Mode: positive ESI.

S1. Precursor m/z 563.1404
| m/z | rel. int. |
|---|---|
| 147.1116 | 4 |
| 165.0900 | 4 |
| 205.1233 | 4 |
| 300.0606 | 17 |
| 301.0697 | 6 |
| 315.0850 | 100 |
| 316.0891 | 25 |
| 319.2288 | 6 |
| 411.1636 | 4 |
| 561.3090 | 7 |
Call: Likely formula C26H26O14 ([M+H]+, ion C26H27O14+). Class: Isoflavonoids. Retention time: 306 s.
Assigned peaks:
  301.0697 C16H13O6+
  315.0850 C17H15O6+

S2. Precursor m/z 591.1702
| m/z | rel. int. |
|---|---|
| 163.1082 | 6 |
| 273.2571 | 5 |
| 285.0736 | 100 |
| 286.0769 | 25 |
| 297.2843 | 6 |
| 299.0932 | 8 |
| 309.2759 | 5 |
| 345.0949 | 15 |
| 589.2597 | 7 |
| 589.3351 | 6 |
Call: Ion formula C28H31O14+; adduct and structure open. Retention time: 309 s.
Assigned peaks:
  163.1082 C11H15O+
  285.0736 C16H13O5+
  299.0932 C10H19O10+
  345.0949 C18H17O7+

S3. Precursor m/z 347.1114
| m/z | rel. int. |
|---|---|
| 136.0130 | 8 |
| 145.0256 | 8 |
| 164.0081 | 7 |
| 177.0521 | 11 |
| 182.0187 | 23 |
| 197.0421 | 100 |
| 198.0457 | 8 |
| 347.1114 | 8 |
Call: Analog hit: 2',3-Dihydroxy-4,4',6'-Trimethoxychalcone | COc1cc(O)c(C(=O)C=Cc2ccc(OC)c(O)c2)c(OC)c1 | [M+H]+ | delta +15.9949 | +O. So [M+H]+ of C18H18O7. Suggests an extra oxygen (hydroxylated or oxidized form). The formula is firmer than the structure. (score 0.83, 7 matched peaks). Retention time: 323 s.
Assigned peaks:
  145.0256 C9H5O2+
  177.0521 C10H9O3+
  197.0421 C9H9O5+
  347.1114 C18H19O7+ precursor

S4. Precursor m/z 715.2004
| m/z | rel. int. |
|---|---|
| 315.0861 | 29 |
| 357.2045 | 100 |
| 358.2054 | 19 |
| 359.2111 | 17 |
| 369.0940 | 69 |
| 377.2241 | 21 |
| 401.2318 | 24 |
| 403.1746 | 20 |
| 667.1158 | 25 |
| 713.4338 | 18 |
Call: Likely formula C18H18O7 ([2M+Na]+, ion C36H36NaO14+). Class: Flavonoids. This ion alone may not settle the call. Retention time: 326 s.

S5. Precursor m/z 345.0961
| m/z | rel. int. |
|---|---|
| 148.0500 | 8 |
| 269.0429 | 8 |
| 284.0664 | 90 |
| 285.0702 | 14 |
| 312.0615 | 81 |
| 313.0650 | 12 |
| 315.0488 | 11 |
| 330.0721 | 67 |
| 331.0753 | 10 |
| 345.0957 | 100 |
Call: Likely formula C18H16O7 ([M+H]+, ion C18H17O7+). Class: Flavonoids. Retention time: 331 s.
Assigned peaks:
  269.0429 C15H9O5+ (loss of C3H8O2)
  315.0488 C16H11O7+ (loss of C2H6)
  345.0957 C18H17O7+ precursor
Chance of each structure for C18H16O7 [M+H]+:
  0.50 Cirsilineol, COc1cc(-c2cc(=O)c3c(O)c(OC)c(OC)cc3o2)ccc1O
  0.31 Eupatorin, COc1ccc(-c2cc(=O)c3c(O)c(OC)c(OC)cc3o2)cc1O
  0.19 not listed

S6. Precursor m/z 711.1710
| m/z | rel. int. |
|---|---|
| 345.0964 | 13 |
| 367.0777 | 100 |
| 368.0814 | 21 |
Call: Ion formula C36H32NaO14+; adduct and structure open. Retention time: 332 s.

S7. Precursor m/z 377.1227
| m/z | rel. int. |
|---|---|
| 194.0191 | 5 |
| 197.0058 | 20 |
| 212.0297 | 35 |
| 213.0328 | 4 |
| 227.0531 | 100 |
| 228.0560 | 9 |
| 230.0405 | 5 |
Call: Likely formula C19H20O8 ([M+H]+, ion C19H21O8+). Class: Flavonoids. Retention time: 333 s.
Assigned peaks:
  197.0058 C8H5O6+
  227.0531 C10H11O6+
Chance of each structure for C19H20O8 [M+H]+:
  0.13 COc1cc(C2CC(=O)c3c(O)c(OC)c(OC)c(OC)c3O2)ccc1O (in silico)
  0.09 COc1cccc(O)c1C1CC(=O)c2c(O)c(OC)c(OC)c(OC)c2O1
  0.05 COc1ccc(C2CC(=O)c3c(O)c(OC)c(OC)c(OC)c3O2)cc1O
  0.05 COc1ccc(O)c(C2CC(=O)c3c(O)c(OC)c(OC)c(OC)c3O2)c1
  0.03 COc1ccc(O)cc1C1CC(=O)c2c(O)c(OC)c(OC)c(OC)c2O1
  0.65 not listed

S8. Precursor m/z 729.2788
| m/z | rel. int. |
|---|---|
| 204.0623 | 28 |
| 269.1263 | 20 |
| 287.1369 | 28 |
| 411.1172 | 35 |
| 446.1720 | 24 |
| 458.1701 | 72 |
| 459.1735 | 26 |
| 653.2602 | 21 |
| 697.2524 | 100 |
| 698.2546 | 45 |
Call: Level 3: C38H40N4O11 | [M+H]+ | Sao-PxB or isomer | C=CC1=C(C)C(=Cc2[nH]c(C3c4[nH]c(Cc5[nH]c(C=O)c(C)c5CCOC(=O)CC(=O)O)c(C)c4C(=O)C3C(=O)OC)c(CCC(=O)O)c2C)NC1=O. Retention time: 335 s.
Assigned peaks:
  204.0623 C11H10NO3+
  269.1263 C16H17N2O2+

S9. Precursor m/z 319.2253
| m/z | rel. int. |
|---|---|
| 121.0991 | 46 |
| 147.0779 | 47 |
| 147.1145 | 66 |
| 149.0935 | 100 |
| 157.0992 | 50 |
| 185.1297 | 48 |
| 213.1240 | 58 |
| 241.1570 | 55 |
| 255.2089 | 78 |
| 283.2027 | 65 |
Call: Ion formula C20H31O3+; adduct and structure open. Retention time: 341 s.
Assigned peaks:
  121.0991 C9H13+
  147.0779 C10H11O+
  147.1145 C11H15+
  149.0935 C10H13O+
  157.0992 C12H13+
  185.1297 C14H17+
  241.1570 C17H21O+ (loss of C3H10O2)
  255.2089 C19H27+ (loss of CH2O2 + H2O)
  283.2027 C20H27O+ (loss of 2 H2O)

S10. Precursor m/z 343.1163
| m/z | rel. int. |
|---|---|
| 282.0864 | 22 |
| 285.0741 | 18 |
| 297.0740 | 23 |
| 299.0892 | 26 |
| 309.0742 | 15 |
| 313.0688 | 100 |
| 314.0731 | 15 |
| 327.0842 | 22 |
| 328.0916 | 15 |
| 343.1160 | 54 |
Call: Neutral formula C19H18O6 ([M+H]+); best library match Scutellarein tetramethyl ether, SMILES O(C)c1c(OC)cc2oc(-c3ccc(OC)cc3)cc(=O)c2c1OC. Belongs to Phenylpropanoids and polyketides > Flavonoids. Retention time: 348 s.
Assigned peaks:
  285.0741 C16H13O5+ (loss of C3H6O)
  297.0740 C17H13O5+ (loss of C2H6O)
  299.0892 C17H15O5+ (loss of C2H4O)
  309.0742 C18H13O5+ (loss of CH6O)
  313.0688 C17H13O6+ (loss of C2H6)
  327.0842 C18H15O6+ (loss of CH4)
  343.1160 C19H19O6+ precursor

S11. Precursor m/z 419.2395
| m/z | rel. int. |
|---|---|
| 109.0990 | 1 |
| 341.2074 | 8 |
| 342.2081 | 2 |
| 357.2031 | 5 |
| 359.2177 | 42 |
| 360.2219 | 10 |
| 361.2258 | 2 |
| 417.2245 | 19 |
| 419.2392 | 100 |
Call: Likely formula C22H36O6 ([M+Na]+, ion C22H36NaO6+). Retention time: 352 s.

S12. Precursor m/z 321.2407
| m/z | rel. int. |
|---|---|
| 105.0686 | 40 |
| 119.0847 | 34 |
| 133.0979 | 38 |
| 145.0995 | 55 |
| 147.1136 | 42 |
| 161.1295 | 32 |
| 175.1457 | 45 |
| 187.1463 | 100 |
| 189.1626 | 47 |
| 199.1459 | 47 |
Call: Ion formula C20H33O3+; adduct and structure open. Retention time: 361 s.
Assigned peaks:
  105.0686 C8H9+
  119.0847 C9H11+
  133.0979 C10H13+
  145.0995 C11H13+
  147.1136 C11H15+
  161.1295 C12H17+
  175.1457 C13H19+
  187.1463 C14H19+
  189.1626 C14H21+

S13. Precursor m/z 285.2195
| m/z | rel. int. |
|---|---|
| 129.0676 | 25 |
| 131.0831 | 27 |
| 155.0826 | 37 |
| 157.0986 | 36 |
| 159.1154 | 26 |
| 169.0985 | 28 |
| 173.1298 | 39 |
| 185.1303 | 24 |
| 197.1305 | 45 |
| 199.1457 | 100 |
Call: Ion formula C20H29O+; adduct and structure open. Class: Prenol lipids. Retention time: 389 s.
Assigned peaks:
  129.0676 C10H9+
  131.0831 C10H11+
  155.0826 C12H11+
  157.0986 C12H13+
  159.1154 C12H15+
  169.0985 C13H13+
  173.1298 C13H17+
  185.1303 C14H17+
  197.1305 C15H17+ (loss of C5H12O)
  199.1457 C15H19+ (loss of C5H10O)

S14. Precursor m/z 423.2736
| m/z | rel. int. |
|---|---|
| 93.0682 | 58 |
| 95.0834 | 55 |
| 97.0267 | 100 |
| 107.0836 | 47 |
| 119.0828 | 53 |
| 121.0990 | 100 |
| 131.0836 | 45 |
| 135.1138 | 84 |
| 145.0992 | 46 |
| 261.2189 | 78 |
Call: Ion formula C24H39O6+; adduct and structure open. Retention time: 401 s.
Assigned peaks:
  93.0682 C7H9+
  95.0834 C7H11+
  97.0267 C5H5O2+
  107.0836 C8H11+
  119.0828 C9H11+
  121.0990 C9H13+
  131.0836 C10H11+
  135.1138 C10H15+
  145.0992 C11H13+
  261.2189 C18H29O+

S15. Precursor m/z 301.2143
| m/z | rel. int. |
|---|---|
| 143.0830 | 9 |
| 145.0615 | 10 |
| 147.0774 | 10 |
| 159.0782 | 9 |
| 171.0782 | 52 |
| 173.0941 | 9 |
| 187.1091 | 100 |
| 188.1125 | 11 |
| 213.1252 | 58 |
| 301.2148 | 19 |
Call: Likely formula C20H28O2 ([M+H]+, ion C20H29O2+). Class: Prenol lipids. Retention time: 409 s.
Assigned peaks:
  143.0830 C11H11+
  145.0615 C10H9O+
  147.0774 C10H11O+
  159.0782 C11H11O+
  171.0782 C12H11O+
  173.0941 C12H13O+
  187.1091 C13H15O+
  213.1252 C15H17O+ (loss of C5H12O)
  301.2148 C20H29O2+ precursor
Chance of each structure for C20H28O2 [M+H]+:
  0.23 7-oxodehydroabietinol, CC(C)c1ccc2c(c1)C(=O)CC1C(C)(CO)CCCC21C
  0.77 not listed

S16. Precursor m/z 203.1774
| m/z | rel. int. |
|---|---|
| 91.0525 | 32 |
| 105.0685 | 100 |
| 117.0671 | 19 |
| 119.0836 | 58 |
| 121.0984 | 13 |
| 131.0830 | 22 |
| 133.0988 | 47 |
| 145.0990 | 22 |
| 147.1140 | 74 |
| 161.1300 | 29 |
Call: Ion formula C15H23+; adduct and structure open. Retention time: 425 s.
Assigned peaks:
  91.0525 C7H7+
  105.0685 C8H9+ (loss of C7H14)
  117.0671 C9H9+ (loss of C6H14)
  119.0836 C9H11+ (loss of C6H12)
  121.0984 C9H13+ (loss of C6H10)
  131.0830 C10H11+ (loss of C5H12)
  133.0988 C10H13+ (loss of C5H10)
  145.0990 C11H13+ (loss of C4H10)
  147.1140 C11H15+ (loss of C4H8)
  161.1300 C12H17+ (loss of C3H6)

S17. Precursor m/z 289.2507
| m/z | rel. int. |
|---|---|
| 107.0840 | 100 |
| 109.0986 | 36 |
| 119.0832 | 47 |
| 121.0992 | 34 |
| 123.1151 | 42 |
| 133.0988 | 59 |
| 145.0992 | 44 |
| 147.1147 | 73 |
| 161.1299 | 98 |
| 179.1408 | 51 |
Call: Ion formula C20H33O+; adduct and structure open. Retention time: 430 s.
Assigned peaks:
  107.0840 C8H11+
  109.0986 C8H13+
  119.0832 C9H11+
  121.0992 C9H13+
  123.1151 C9H15+
  133.0988 C10H13+
  145.0992 C11H13+
  147.1147 C11H15+
  161.1299 C12H17+
  179.1408 C12H19O+

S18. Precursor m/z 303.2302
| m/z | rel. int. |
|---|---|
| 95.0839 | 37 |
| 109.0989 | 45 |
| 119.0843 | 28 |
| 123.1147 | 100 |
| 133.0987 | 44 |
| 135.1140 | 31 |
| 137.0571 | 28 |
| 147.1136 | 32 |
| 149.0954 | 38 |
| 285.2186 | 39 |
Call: Ion formula C20H31O2+; adduct and structure open. Retention time: 445 s.
Assigned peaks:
  95.0839 C7H11+
  109.0989 C8H13+
  119.0843 C9H11+
  123.1147 C9H15+
  133.0987 C10H13+
  135.1140 C10H15+
  137.0571 C8H9O2+
  147.1136 C11H15+
  149.0954 C10H13O+
  285.2186 C20H29O+ (loss of H2O)

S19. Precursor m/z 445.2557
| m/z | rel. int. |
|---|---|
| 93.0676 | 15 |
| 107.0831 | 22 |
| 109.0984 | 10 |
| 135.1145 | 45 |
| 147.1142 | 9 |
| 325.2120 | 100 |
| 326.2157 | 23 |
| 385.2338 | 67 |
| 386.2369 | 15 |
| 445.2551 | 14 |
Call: Likely formula C24H38O6 ([M+Na]+, ion C24H38NaO6+). Retention time: 448 s.

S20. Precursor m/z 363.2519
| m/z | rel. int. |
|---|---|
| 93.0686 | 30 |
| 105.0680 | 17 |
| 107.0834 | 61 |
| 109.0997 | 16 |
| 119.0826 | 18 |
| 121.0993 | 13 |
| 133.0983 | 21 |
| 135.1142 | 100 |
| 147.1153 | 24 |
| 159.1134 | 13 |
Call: Likely formula C22H34O4 ([M+H]+, ion C22H35O4+). Retention time: 448 s.
Assigned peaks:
  93.0686 C7H9+
  105.0680 C8H9+
  107.0834 C8H11+
  109.0997 C8H13+
  119.0826 C9H11+
  121.0993 C9H13+
  133.0983 C10H13+
  135.1142 C10H15+
  147.1153 C11H15+
  159.1134 C12H15+

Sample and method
Source given for the study: food metagenome
Mass spectrometer: maXis
Preparation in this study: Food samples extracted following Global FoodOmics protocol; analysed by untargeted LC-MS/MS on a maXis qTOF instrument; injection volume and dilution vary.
Run details: material: Mediterranean Oregano Leaves; method: dilution 1x
Project: GFOP - subsets - Qemistree
